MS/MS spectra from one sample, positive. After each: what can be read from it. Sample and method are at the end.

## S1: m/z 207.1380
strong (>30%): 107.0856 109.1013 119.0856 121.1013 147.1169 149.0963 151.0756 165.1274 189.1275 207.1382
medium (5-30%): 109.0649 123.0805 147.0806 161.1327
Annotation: Fragment formulas: 189.1275 C13H17O+, 151.0756 C9H11O2+, 147.1169 C11H15+. Ion formula C13H19O2+; adduct and structure open. Confidence 1.00. Elutes at 7.3 min.

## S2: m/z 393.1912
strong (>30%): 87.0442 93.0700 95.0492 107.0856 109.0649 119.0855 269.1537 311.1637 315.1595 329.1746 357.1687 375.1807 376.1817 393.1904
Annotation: Fragment formulas: 375.1807 C21H27O6+, 329.1746 C20H25O4+, 315.1595 C19H23O4+, 269.1537 C18H21O2+, 95.0492 C6H7O+, 87.0442 C4H7O2+. Ion formula C21H29O7+; adduct and structure open. Confidence 0.99. Elutes at 7.3 min.

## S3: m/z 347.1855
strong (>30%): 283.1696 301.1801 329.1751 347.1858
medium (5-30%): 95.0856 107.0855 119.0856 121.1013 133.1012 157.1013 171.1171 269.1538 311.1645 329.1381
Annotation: Fragments: 329.1751 C20H25O4+, 301.1801 C19H25O3+, 283.1696 C19H23O2+. Ion formula C20H27O5+; adduct and structure open. Confidence 1.00. Elutes at 7.4 min.

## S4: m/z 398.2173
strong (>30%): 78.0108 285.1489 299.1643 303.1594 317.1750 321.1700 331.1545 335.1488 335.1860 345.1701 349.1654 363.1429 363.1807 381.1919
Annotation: Main product ions: 363.1807 C20H27O6+, 345.1701 C20H25O5+, 317.1750 C19H25O4+. Likely formula C20H28O7 ([M+NH4]+, ion C20H32NO7+). Confidence 0.96. Elutes at 7.4 min.

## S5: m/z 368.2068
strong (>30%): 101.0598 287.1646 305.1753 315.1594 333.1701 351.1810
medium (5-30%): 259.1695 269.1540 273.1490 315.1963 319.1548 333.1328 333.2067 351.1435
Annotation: Main product ions: 351.1810 C19H27O6+, 333.1701 C19H25O5+, 287.1646 C18H23O3+, 101.0598 C5H9O2+. Likely formula C19H26O6 ([M+NH4]+, ion C19H30NO6+). Confidence 0.99. Elutes at 7.4 min.

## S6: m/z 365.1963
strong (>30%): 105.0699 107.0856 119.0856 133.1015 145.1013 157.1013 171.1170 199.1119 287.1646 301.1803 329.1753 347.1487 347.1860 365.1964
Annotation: Fragments: 347.1860 C20H27O5+, 329.1753 C20H25O4+, 301.1803 C19H25O3+, 171.1170 C13H15+, 157.1013 C12H13+, 107.0856 C8H11+. Ion formula C20H29O6+; adduct and structure open. Confidence 1.00. Elutes at 7.4 min.

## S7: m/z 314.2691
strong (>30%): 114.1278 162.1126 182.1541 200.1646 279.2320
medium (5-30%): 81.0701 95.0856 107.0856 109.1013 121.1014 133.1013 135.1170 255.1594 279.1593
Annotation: Assigned ions: 200.1646 C11H22NO2+, 162.1126 C7H16NO3+. Ion formula C18H36NO3+; adduct and structure open. Confidence 1.00. Elutes at 7.4 min.

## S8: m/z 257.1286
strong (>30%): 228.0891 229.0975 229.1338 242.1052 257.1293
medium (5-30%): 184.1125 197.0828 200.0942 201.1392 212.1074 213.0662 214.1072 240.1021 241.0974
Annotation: Fragments: 241.0974 C14H13N2O2+, 240.1021 C15H14NO2+, 229.1338 C14H17N2O+, 229.0975 C13H13N2O2+, 212.1074 C14H14NO+, 201.1392 C13H17N2+. Ion formula C15H17N2O2+; adduct and structure open. Confidence 1.00. Elutes at 7.4 min.

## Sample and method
Source given for the study: environmental samples
Mass spectrometer: Q Exactive
Study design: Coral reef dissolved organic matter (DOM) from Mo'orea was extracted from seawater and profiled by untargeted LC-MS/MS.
Setting: coral reef, Mo'orea
Method: Q Exactive LC-MS/MS, PPL extract
Material: seawater DOM (PPL extract)
Title: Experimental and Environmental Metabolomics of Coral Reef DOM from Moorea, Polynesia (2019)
